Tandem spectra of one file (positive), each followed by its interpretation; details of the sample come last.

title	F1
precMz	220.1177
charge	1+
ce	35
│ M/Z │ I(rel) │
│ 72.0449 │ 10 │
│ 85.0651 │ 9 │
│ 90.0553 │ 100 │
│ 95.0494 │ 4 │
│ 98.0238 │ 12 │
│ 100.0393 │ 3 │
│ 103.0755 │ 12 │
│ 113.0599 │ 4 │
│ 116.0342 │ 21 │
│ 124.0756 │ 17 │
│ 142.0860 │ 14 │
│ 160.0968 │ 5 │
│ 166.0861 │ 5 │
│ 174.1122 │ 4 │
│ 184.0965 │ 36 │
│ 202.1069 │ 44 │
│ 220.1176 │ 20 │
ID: Neutral formula C9H17NO5 ([M+H]+); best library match pantothenic acid, SMILES CC(C)(CO)C(O)C(=O)NCCC(=O)O. Retention 202 s.
Peak assignments: 220.1176 C9H18NO5+ precursor | 202.1069 C9H16NO4+ | 184.0965 C9H14NO3+ | 174.1122 C8H16NO3+ | 166.0861 C9H12NO2+ | 160.0968 C7H14NO3+ (*CNC(=O)C(O)C(C)(C)CO) | 142.0860 C7H12NO2+ | 124.0756 C7H10NO+ | 116.0342 C4H6NO3+ (*C(=O)NCCC(=O)O) | 113.0599 C6H9O2+ | 103.0755 C5H11O2+ (*C(O)C(C)(C)CO) | 100.0393 C4H6NO2+ | 98.0238 C4H4NO2+ | 95.0494 C6H7O+ | 90.0553 C3H8NO2+ | 85.0651 C5H9O+ | 72.0449 C3H6NO+

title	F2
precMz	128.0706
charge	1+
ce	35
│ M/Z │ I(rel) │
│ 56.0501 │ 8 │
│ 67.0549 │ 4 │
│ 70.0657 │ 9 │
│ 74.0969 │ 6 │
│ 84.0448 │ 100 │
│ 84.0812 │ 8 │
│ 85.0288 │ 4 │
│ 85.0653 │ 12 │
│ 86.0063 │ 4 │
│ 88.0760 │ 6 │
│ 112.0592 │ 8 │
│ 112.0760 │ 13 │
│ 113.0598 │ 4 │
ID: Composition C6H10NO2+; not identified further. Confidence 0.99. Retention 208 s.
Peak assignments: 85.0653 C5H9O+ | 84.0812 C5H10N+ | 84.0448 C4H6NO+ | 70.0657 C4H8N+ | 67.0549 C5H7+ | 56.0501 C3H6N+

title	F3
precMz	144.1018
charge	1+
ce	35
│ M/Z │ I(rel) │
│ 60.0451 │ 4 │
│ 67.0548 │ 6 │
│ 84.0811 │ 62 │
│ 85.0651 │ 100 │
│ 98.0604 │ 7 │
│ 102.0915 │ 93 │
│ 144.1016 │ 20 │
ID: Composition C7H14NO2+; not identified further. Confidence 0.99. Retention 211 s.
Peak assignments: 144.1016 C7H14NO2+ precursor | 102.0915 C5H12NO+ | 98.0604 C5H8NO+ | 85.0651 C5H9O+ | 84.0811 C5H10N+ | 67.0548 C5H7+ | 60.0451 C2H6NO+

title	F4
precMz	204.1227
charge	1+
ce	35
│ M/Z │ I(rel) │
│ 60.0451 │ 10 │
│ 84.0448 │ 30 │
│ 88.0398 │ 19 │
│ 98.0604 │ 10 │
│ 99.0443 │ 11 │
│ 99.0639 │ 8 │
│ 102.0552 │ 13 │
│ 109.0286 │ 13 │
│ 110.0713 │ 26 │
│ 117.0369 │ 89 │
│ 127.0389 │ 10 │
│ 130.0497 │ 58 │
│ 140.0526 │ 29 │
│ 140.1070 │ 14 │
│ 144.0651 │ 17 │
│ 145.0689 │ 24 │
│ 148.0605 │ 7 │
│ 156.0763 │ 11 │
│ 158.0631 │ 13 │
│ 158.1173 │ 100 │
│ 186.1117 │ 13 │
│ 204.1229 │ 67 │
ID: Composition C9H18NO4+; not identified further. Confidence 0.99. Retention 214 s.
Peak assignments: 204.1229 C9H18NO4+ precursor | 186.1117 C9H16NO3+ | 158.1173 C8H16NO2+ | 148.0605 C5H10NO4+ | 144.0651 C6H10NO3+ | 140.1070 C8H14NO+ | 130.0497 C5H8NO3+ | 127.0389 C6H7O3+ | 109.0286 C6H5O2+ | 102.0552 C4H8NO2+ | 99.0443 C5H7O2+ | 98.0604 C5H8NO+ | 88.0398 C3H6NO2+ | 84.0448 C4H6NO+ | 60.0451 C2H6NO+

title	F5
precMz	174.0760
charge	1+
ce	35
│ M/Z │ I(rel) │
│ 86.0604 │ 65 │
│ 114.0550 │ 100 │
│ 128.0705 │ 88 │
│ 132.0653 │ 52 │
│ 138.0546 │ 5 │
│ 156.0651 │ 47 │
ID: Ion C7H12NO4+, likely [M+H]+ of C7H11NO4; structure open. Confidence 0.94. Retention 223 s.
Peak assignments: 156.0651 C7H10NO3+ | 138.0546 C7H8NO2+ | 132.0653 C5H10NO3+ | 128.0705 C6H10NO2+ | 114.0550 C5H8NO2+ | 86.0604 C4H8NO+

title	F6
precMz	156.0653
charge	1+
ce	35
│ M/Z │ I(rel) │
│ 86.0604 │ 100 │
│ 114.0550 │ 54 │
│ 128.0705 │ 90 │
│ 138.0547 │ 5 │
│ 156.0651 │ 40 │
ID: Composition C7H10NO3+; not identified further. Confidence 1.00. Possibly an in-source product of F5. Retention 223 s.
Peak assignments: 156.0651 C7H10NO3+ precursor | 138.0547 C7H8NO2+ | 128.0705 C6H10NO2+ | 114.0550 C5H8NO2+ | 86.0604 C4H8NO+

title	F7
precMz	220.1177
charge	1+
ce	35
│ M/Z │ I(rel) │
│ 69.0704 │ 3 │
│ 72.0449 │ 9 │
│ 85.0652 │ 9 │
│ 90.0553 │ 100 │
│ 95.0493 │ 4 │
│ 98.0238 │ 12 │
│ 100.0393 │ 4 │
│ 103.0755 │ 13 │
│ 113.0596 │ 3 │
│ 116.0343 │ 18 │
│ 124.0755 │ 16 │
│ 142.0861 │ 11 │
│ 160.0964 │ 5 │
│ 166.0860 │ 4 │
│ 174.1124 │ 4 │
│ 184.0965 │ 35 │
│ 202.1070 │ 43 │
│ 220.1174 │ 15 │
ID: C9H17NO5, seen as [M+H]+. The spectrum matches pantothenic acid, CC(C)(CO)C(O)C(=O)NCCC(=O)O (MSI level 2). Retention 226 s.
Peak assignments: 220.1174 C9H18NO5+ precursor | 202.1070 C9H16NO4+ | 184.0965 C9H14NO3+ | 174.1124 C8H16NO3+ | 166.0860 C9H12NO2+ | 160.0964 C7H14NO3+ (*CNC(=O)C(O)C(C)(C)CO) | 142.0861 C7H12NO2+ | 124.0755 C7H10NO+ | 116.0343 C4H6NO3+ (*C(=O)NCCC(=O)O) | 113.0596 C6H9O2+ | 103.0755 C5H11O2+ (*C(O)C(C)(C)CO) | 100.0393 C4H6NO2+ | 98.0238 C4H4NO2+ | 95.0493 C6H7O+ | 90.0553 C3H8NO2+ | 85.0652 C5H9O+ | 72.0449 C3H6NO+ | 69.0704 C5H9+

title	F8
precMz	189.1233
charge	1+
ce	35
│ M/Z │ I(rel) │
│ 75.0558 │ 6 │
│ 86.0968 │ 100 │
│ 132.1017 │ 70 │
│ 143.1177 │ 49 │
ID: Ion C8H17N2O3+, likely [M+H]+ of C8H16N2O3; structure open. Likely class: Carboxylic acids and derivatives. Confidence 0.98. Retention 226 s.
Chance of each structure for C8H16N2O3 [M+H]+: Gly-Ile, CCC(C)C(NC(=O)CN)C(=O)O 0.16 | Gly-Leu, CC(C)CC(NC(=O)CN)C(=O)O 0.12 | something else 0.72
Peak assignments: 143.1177 C7H15N2O+ | 132.1017 C6H14NO2+ | 86.0968 C5H12N+ | 75.0558 C2H7N2O+

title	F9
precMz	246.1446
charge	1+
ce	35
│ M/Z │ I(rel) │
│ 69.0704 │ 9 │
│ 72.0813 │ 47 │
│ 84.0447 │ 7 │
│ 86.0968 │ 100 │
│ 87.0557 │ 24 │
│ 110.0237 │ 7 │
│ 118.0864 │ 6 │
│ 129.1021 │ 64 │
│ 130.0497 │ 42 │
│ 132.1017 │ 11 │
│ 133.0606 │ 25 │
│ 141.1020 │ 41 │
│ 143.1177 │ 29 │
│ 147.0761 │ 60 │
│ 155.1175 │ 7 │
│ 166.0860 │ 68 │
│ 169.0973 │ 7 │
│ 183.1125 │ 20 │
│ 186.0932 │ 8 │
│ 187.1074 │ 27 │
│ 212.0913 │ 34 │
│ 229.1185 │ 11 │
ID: Ion C10H20N3O4+, likely [M+H]+ of C10H19N3O4; structure open. Confidence 0.96. Retention 228 s.
Peak assignments: 229.1185 C10H17N2O4+ | 187.1074 C8H15N2O3+ | 183.1125 C9H15N2O2+ | 169.0973 C8H13N2O2+ | 166.0860 C9H12NO2+ | 155.1175 C8H15N2O+ | 147.0761 C5H11N2O3+ | 143.1177 C7H15N2O+ | 141.1020 C7H13N2O+ | 133.0606 C4H9N2O3+ | 132.1017 C6H14NO2+ | 130.0497 C5H8NO3+ | 129.1021 C6H13N2O+ | 118.0864 C5H12NO2+ | 110.0237 C5H4NO2+ | 87.0557 C3H7N2O+ | 86.0968 C5H12N+ | 84.0447 C4H6NO+ | 72.0813 C4H10N+ | 69.0704 C5H9+

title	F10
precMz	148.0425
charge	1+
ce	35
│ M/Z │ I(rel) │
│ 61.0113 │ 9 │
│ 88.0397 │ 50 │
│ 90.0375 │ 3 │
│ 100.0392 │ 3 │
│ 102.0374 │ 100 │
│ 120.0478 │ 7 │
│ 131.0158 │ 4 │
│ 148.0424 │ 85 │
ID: Composition C5H10NO2S+; not identified further. Confidence 1.00. Retention 231 s.
Peak assignments: 148.0424 C5H10NO2S+ precursor | 120.0478 C4H10NOS+ | 102.0374 C4H8NS+ | 88.0397 C3H6NO2+ | 61.0113 C2H5S+

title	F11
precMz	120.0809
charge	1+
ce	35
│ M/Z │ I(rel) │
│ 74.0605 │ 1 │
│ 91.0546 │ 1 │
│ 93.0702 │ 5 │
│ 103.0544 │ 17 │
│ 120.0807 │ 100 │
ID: Composition C8H10N+; not identified further. Confidence 1.00. Retention 234 s.
Peak assignments: 120.0807 C8H10N+ precursor | 103.0544 C8H7+ | 93.0702 C7H9+ | 91.0546 C7H7+

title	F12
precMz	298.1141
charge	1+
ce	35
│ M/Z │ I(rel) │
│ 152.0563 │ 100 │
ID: Composition C11H16N5O5+; not identified further. Confidence 1.00. Retention 237 s.
Peak assignments: 152.0563 C5H6N5O+

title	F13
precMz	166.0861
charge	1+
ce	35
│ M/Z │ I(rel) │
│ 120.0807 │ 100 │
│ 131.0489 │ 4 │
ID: [M+H]+, C9H11NO2, NC(Cc1ccccc1)C(=O)O, Phenylalanine [level 2]. Retention 240 s.
Peak assignments: 131.0489 C9H7O+ | 120.0807 C8H10N+

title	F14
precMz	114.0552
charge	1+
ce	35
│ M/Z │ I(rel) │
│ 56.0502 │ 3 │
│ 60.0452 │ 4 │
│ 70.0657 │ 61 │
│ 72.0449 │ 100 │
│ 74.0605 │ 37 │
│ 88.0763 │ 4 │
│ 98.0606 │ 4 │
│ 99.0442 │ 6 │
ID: Composition C5H8NO2+; not identified further. Confidence 0.94. Retention 243 s.
Peak assignments: 72.0449 C3H6NO+ | 70.0657 C4H8N+

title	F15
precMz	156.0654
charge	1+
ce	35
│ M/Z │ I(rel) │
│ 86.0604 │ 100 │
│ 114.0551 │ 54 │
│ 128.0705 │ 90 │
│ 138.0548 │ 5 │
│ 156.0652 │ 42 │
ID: Composition C7H10NO3+; not identified further. Confidence 1.00. Retention 246 s.
Chance of each structure for C7H11NO4 [M+H-H2O]+: Oxaceprol, CC(=O)N1CC(O)CC1C(=O)O 0.30 | something else 0.70
Peak assignments: 156.0652 C7H10NO3+ precursor | 138.0548 C7H8NO2+ | 128.0705 C6H10NO2+ | 114.0551 C5H8NO2+ | 86.0604 C4H8NO+

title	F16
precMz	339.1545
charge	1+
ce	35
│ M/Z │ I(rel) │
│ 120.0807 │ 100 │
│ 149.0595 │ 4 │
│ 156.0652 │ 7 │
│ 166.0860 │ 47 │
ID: Ion C16H23N2O6+, likely [M+H]+ of C16H22N2O6; structure open. Confidence 0.90. Retention 246 s.
Peak assignments: 166.0860 C9H12NO2+ | 156.0652 C7H10NO3+ | 149.0595 C9H9O2+ | 120.0807 C8H10N+

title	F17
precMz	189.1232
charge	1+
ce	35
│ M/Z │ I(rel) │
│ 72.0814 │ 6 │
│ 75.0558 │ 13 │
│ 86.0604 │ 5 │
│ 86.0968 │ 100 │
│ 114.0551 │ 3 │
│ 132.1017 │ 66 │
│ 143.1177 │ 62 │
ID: Ion C8H17N2O3+, likely [M+H]+ of C8H16N2O3; structure open. Likely class: Carboxylic acids and derivatives. Confidence 0.97. Retention 249 s.
Chance of each structure for C8H16N2O3 [M+H]+: Gly-Ile, CCC(C)C(NC(=O)CN)C(=O)O 0.15 | Gly-Leu, CC(C)CC(NC(=O)CN)C(=O)O 0.12 | something else 0.73
Peak assignments: 143.1177 C7H15N2O+ | 132.1017 C6H14NO2+ | 86.0968 C5H12N+ | 86.0604 C4H8NO+ | 75.0558 C2H7N2O+ | 72.0814 C4H10N+

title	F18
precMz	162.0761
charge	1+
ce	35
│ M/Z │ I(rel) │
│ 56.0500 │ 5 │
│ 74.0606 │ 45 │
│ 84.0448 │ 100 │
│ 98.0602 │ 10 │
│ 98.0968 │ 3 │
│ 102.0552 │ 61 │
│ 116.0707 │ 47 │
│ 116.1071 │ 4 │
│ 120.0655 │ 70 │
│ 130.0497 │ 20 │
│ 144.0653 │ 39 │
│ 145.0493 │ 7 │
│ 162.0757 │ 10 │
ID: Ion C6H12NO4+, likely [M+H]+ of C6H11NO4; structure open. Confidence 0.96. Retention 249 s.
Chance of each structure for C6H11NO4 [M+H]+: N-acetyl-threonine, CC(=O)NC(C(=O)O)C(C)O 0.34 | something else 0.66
Peak assignments: 162.0757 C6H12NO4+ precursor | 145.0493 C6H9O4+ | 144.0653 C6H10NO3+ | 130.0497 C5H8NO3+ | 120.0655 C4H10NO3+ | 116.0707 C5H10NO2+ | 102.0552 C4H8NO2+ | 98.0602 C5H8NO+ | 84.0448 C4H6NO+ | 74.0606 C3H8NO+ | 56.0500 C3H6N+

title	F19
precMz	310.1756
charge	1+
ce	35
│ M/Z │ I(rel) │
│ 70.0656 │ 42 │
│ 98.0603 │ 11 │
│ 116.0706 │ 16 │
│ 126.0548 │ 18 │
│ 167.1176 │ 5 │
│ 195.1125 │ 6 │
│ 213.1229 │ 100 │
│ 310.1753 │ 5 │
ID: Ion C15H24N3O4+, likely [M+H]+ of C15H23N3O4; structure open. Confidence 0.99. Retention 255 s.
Chance of each structure for C15H23N3O4 [M+H]+: Pro-Pro-Pro, O=C(O)C1CCCN1C(=O)C1CCCN1C(=O)C1CCCN1 0.59 | something else 0.41
Peak assignments: 310.1753 C15H24N3O4+ precursor | 213.1229 C10H17N2O3+ | 195.1125 C10H15N2O2+ | 167.1176 C9H15N2O+ | 126.0548 C6H8NO2+ | 116.0706 C5H10NO2+ | 98.0603 C5H8NO+ | 70.0656 C4H8N+

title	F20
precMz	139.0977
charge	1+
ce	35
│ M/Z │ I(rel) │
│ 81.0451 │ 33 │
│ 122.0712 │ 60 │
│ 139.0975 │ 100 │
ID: Composition C6H11N4+; not identified further. Confidence 1.00. Retention 255 s.
Peak assignments: 139.0975 C6H11N4+ precursor | 122.0712 C6H8N3+ | 81.0451 C4H5N2+

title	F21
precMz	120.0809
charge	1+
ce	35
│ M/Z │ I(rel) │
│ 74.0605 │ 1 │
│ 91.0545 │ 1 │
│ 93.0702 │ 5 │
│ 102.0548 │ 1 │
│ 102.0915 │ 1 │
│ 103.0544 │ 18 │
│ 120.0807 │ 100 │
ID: Composition C8H10N+; not identified further. Confidence 1.00. Retention 257 s.
Peak assignments: 120.0807 C8H10N+ precursor | 103.0544 C8H7+ | 93.0702 C7H9+ | 91.0545 C7H7+

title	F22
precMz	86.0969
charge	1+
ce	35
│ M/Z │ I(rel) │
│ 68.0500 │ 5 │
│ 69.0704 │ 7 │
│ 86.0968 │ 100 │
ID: Composition C5H12N+; not identified further. Confidence 0.91. Retention 260 s.
Peak assignments: 86.0968 C5H12N+ precursor | 69.0704 C5H9+

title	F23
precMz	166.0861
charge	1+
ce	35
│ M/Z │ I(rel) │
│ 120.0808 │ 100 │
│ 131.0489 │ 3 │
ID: Putatively Phenylalanine (C9H11NO2, [M+H]+): NC(Cc1ccccc1)C(=O)O. Retention 263 s.
Peak assignments: 131.0489 C9H7O+ | 120.0808 C8H10N+

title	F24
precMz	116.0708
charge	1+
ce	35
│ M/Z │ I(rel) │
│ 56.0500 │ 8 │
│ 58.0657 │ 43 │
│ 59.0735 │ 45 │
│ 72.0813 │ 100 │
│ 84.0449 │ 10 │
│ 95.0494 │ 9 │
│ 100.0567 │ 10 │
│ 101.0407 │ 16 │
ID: Composition C5H10NO2+; not identified further. Confidence 1.00. Retention 263 s.
Chance of each structure for C5H10NO2 [M]+: C[N+](C)(C)C(=O)C=O (in silico) 0.09 | C[N+](C)(C)C1OC1=O (in silico) 0.03 | something else 0.88
Peak assignments: 84.0449 C4H6NO+ | 72.0813 C4H10N+ | 58.0657 C3H8N+ | 56.0500 C3H6N+

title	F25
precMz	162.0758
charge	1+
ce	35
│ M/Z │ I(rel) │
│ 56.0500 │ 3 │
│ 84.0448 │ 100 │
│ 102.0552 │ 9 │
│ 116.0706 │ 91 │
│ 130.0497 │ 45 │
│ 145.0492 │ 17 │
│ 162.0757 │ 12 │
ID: Glutamic acid gamma methyl ester, C6H11NO4, [M+H]+, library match (level 2). SMILES COC(=O)CCC(N)C(=O)O. Retention 272 s.
Peak assignments: 162.0757 C6H12NO4+ precursor | 145.0492 C6H9O4+ | 130.0497 C5H8NO3+ | 116.0706 C5H10NO2+ | 102.0552 C4H8NO2+ (*CCC(N)C(=O)O) | 84.0448 C4H6NO+ | 56.0500 C3H6N+

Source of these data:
Source: Saccharomyces cerevisiae
MS platform: Thermo Q Exactive Orbitrap
Preparation in this study: Cells washed with ammonium acetate, extracted in 80% methanol at -80C, dried and reconstituted in 50% acetonitrile; HILIC (ZIC-pHILIC, pH 9.7) on Vanquish UHPLC with Q Exactive, polarity switching, full scan 70-1000.
Sample metadata: medium: yeast Synthetic Complete Medium; genotype: wild type; extract: 80% methanol; material: yeast cells
Dataset: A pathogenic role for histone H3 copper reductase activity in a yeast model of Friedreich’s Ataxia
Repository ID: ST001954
